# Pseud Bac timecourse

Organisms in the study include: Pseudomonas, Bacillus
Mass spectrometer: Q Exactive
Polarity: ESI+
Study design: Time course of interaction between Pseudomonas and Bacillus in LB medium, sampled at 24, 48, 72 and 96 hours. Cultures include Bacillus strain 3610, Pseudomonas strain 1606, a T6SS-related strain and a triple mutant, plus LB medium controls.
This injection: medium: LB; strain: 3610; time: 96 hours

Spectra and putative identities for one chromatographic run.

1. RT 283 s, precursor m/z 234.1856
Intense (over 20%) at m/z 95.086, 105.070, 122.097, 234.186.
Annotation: C15H24NO+; most likely C15H23NO as [M+H]+. No structure assigned.
Annotated peaks: 234.186: precursor; 122.097: C8H12N+; 105.070: C8H9+; 95.086: C7H11+
Possible structures for C15H23NO [M+H]+ (probability): 5-methyl-N-(2-phenylethyl)hexanamide, CC(C)CCCC(=O)NCCc1ccccc1 0.16; 4-methyl-N-(2-phenylethyl)hexanamide, CCC(C)CCC(=O)NCCc1ccccc1 0.08; not listed 0.76

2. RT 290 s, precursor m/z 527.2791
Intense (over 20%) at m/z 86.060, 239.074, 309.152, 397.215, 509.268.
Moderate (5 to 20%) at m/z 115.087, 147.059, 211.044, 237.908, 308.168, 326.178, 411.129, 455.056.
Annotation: Ion formula probably C26H43N2O7S+.
Annotated peaks: 509.268: C26H41N2O6S+ loss of H2O; 397.215: C20H33N2O4S+; 326.178: C17H28NO3S+; 309.152: C17H25O3S+; 308.168: C17H26NO2S+; 239.074: C12H15O3S+; 147.059: C5H11N2OS+; 115.087: C5H11N2O+; 86.060: C4H8NO+

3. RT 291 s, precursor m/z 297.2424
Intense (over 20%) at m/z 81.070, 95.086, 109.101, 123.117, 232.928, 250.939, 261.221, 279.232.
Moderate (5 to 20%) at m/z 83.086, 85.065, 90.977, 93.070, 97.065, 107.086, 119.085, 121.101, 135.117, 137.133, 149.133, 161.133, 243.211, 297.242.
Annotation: Composition C18H33O3+; not identified further.
Annotated peaks: 297.242: precursor; 279.232: C18H31O2+ loss of H2O; 261.221: C18H29O+ loss of 2 H2O; 243.211: C18H27+ loss of 3 H2O; 161.133: C12H17+; 149.133: C11H17+; 137.133: C10H17+; 135.117: C10H15+; 123.117: C9H15+; 121.101: C9H13+; 119.085: C9H11+; 109.101: C8H13+; 107.086: C8H11+; 97.065: C6H9O+; 95.086: C7H11+; 93.070: C7H9+; 85.065: C5H9O+; 83.086: C6H11+; 81.070: C6H9+

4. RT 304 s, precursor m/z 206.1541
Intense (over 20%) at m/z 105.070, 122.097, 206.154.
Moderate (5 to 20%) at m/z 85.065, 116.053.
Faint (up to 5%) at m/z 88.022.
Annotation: C13H20NO+; most likely C13H19NO as [M+H]+. No structure assigned. Class: Fatty Acyls.
Annotated peaks: 206.154: precursor; 122.097: C8H12N+ loss of C5H8O; 105.070: C8H9+; 85.065: C5H9O+
Possible structures for C13H19NO [M+H]+ (probability): N-(2-phenylethyl)pentanamide, CCCCC(=O)NCCc1ccccc1 0.19; 3-methyl-n-(2-phenylethyl)butanamide, CC(C)CC(=O)NCCc1ccccc1 0.19; 2-Methylbutyric acid 2-phenylethylamide, CCC(C)C(=O)NCCc1ccccc1 0.03; not listed 0.59

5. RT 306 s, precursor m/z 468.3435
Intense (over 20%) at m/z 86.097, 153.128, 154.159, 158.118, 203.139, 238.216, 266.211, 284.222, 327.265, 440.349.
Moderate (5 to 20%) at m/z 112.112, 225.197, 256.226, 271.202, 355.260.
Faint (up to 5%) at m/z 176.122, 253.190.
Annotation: Composition C25H46N3O5+; not identified further. Class: Peptidomimetics.
Annotated peaks: 440.349: C24H46N3O4+ loss of CO; 355.260: C19H35N2O4+; 327.265: C18H35N2O3+; 284.222: C16H30NO3+; 271.202: C14H27N2O3+; 266.211: C16H28NO2+; 238.216: C15H28NO+; 225.197: C13H25N2O+; 203.139: C9H19N2O3+; 158.118: C8H16NO2+; 154.159: C10H20N+; 153.128: C10H17O+; 112.112: C7H14N+; 86.097: C5H12N+

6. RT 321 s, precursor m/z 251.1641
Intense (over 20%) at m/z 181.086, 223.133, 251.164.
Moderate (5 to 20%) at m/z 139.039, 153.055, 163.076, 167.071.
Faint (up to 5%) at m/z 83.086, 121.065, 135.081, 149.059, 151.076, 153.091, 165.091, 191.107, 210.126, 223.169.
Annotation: Composition C15H23O3+; not identified further.
Annotated peaks: 251.164: precursor; 223.133: C13H19O3+ loss of C2H4; 181.086: C10H13O3+ loss of C5H10; 167.071: C9H11O3+ loss of C6H12; 163.076: C10H11O2+ loss of C5H12O; 153.055: C8H9O3+ loss of C7H14; 139.039: C7H7O3+

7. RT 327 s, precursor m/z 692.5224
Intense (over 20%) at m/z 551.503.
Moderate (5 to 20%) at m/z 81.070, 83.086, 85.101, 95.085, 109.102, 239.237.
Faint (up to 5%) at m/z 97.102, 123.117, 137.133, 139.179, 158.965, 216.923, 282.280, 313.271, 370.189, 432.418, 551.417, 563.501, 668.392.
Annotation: Fragments are those of a phosphatidylethanolamine. Mass fits PE 32:0, C37H74NO8P, as [M+H]+. Only the total of carbons and double bonds is known.
Annotated peaks: 551.503: C35H67O4+; 239.237: C16H31O+; 109.102: C8H13+; 97.102: C7H13+; 95.085: C7H11+; 85.101: C6H13+; 83.086: C6H11+; 81.070: C6H9+

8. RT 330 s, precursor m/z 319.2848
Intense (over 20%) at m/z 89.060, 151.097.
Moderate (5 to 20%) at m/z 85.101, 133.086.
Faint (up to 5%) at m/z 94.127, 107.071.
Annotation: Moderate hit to Triethylene Glycol Monododecyl Ether, CCCCCCCCCCCCOCCOCCOCCO; C18H38O4 as [M+H]+. The formula is firmer than the structure. Chain isomers are possible.
Annotated peaks: 151.097: C6H15O4+; 107.071: C4H11O3+; 85.101: C6H13+

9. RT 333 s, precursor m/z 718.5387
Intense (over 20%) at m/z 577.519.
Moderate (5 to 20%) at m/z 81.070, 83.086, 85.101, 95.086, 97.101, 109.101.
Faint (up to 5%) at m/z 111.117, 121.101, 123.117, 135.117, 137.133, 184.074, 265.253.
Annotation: Lipid: PE 34:1 (C39H76NO8P, [M+H]+).
Annotated peaks: 577.519: C37H69O4+; 123.117: C9H15+; 111.117: C8H15+; 109.101: C8H13+; 97.101: C7H13+; 95.086: C7H11+; 85.101: C6H13+; 83.086: C6H11+; 81.070: C6H9+

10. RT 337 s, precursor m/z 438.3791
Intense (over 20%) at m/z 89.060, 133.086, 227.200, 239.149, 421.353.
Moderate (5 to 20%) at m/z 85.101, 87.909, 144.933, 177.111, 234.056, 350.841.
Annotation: C23H52NO6+; most likely C23H48O6 as [M+NH4]+. No structure assigned. Class: Organooxygen compounds.
Annotated peaks: 421.353: C23H49O6+ loss of NH3; 239.149: C10H23O6+; 227.200: C14H27O2+; 85.101: C6H13+
Possible structures for C23H48O6 [M+NH4]+ (probability): 2-[2-[2-[2-(2-tridecoxyethoxy)ethoxy]ethoxy]ethoxy]ethanol, CCCCCCCCCCCCCOCCOCCOCCOCCOCCO 0.45; not listed 0.55

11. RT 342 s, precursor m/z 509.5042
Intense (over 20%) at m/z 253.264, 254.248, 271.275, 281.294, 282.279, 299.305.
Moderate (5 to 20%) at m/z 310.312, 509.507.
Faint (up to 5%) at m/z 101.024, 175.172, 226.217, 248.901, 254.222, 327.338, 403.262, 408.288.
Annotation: C32H65N2O2+; most likely C32H64N2O2 as [M+H]+. No structure assigned. Class: Fatty Acyls.
Annotated peaks: 509.507: precursor; 310.312: C20H40NO+; 299.305: C18H39N2O+; 282.279: C18H36NO+; 281.294: C18H37N2+; 271.275: C16H35N2O+; 254.248: C16H32NO+; 253.264: C16H33N2+; 226.217: C14H28NO+
Possible structures for C32H64N2O2 [M+H]+ (probability): N-[2-(tetradecanoylamino)ethyl]hexadecanamide, CCCCCCCCCCCCCCCC(=O)NCCNC(=O)CCCCCCCCCCCCC 0.50; not listed 0.50

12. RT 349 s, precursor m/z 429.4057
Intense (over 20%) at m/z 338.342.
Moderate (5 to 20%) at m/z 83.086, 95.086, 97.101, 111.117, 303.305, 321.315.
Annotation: Composition C25H53N2O3+; not identified further.
Annotated peaks: 338.342: C22H44NO+ loss of C3H9NO2; 321.315: C22H41O+; 303.305: C22H39+; 111.117: C8H15+; 97.101: C7H13+; 95.086: C7H11+; 83.086: C6H11+
